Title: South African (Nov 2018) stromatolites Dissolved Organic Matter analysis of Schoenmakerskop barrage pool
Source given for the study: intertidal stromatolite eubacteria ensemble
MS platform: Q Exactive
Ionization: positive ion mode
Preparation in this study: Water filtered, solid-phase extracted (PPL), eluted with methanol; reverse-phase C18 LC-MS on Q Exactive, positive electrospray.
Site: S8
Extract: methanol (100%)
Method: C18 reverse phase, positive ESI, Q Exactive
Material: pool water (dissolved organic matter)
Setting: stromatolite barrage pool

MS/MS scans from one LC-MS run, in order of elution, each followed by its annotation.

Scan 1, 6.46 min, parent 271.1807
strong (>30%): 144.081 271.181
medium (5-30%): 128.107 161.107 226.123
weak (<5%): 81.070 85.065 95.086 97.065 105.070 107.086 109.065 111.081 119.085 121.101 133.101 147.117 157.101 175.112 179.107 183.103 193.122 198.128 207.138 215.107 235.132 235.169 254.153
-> Composition C17H23N2O+; not identified further. Class: Indoles and derivatives.
Assigned peaks: m/z 128.107 C7H14NO+; m/z 144.081 C10H10N+; m/z 161.107 C10H13N2+; m/z 198.128 C14H16N+; m/z 226.123 C15H16NO+; m/z 271.181 C17H23N2O+ precursor

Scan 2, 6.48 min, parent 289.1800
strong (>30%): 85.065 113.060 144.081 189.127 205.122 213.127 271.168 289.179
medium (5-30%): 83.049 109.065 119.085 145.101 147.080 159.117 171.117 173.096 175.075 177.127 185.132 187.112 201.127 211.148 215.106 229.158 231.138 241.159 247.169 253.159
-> Composition C18H25O3+; not identified further.
Assigned peaks: m/z 83.049 C5H7O+; m/z 85.065 C5H9O+; m/z 109.065 C7H9O+; m/z 113.060 C6H9O2+; m/z 119.085 C9H11+; m/z 145.101 C11H13+; m/z 147.080 C10H11O+; m/z 159.117 C12H15+; m/z 171.117 C13H15+; m/z 173.096 C12H13O+; m/z 175.075 C11H11O2+; m/z 177.127 C12H17O+; m/z 185.132 C14H17+; m/z 187.112 C13H15O+; m/z 189.127 C13H17O+; m/z 201.127 C14H17O+; m/z 205.122 C13H17O2+; m/z 211.148 C16H19+; m/z 213.127 C15H17O+; m/z 215.106 C14H15O2+; m/z 229.158 C16H21O+; m/z 231.138 C15H19O2+; m/z 241.159 C17H21O+; m/z 247.169 C16H23O2+; m/z 253.159 C18H21O+; m/z 271.168 C18H23O2+; m/z 289.179 C18H25O3+ precursor

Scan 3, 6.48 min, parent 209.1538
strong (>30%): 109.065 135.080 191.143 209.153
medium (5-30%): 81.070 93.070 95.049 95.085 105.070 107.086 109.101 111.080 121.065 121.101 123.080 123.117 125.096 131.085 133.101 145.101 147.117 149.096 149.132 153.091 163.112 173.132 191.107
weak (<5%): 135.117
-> Composition C13H21O2+; not identified further.
Assigned peaks: m/z 81.070 C6H9+; m/z 93.070 C7H9+; m/z 95.049 C6H7O+; m/z 95.085 C7H11+; m/z 105.070 C8H9+; m/z 107.086 C8H11+; m/z 109.065 C7H9O+; m/z 109.101 C8H13+; m/z 111.080 C7H11O+; m/z 121.065 C8H9O+; m/z 123.080 C8H11O+; m/z 123.117 C9H15+; m/z 125.096 C8H13O+; m/z 131.085 C10H11+; m/z 135.080 C9H11O+; m/z 135.117 C10H15+; m/z 145.101 C11H13+; m/z 147.117 C11H15+; m/z 149.096 C10H13O+; m/z 149.132 C11H17+; m/z 153.091 C9H13O2+; m/z 163.112 C11H15O+; m/z 173.132 C13H17+; m/z 191.143 C13H19O+; m/z 209.153 C13H21O2+ precursor
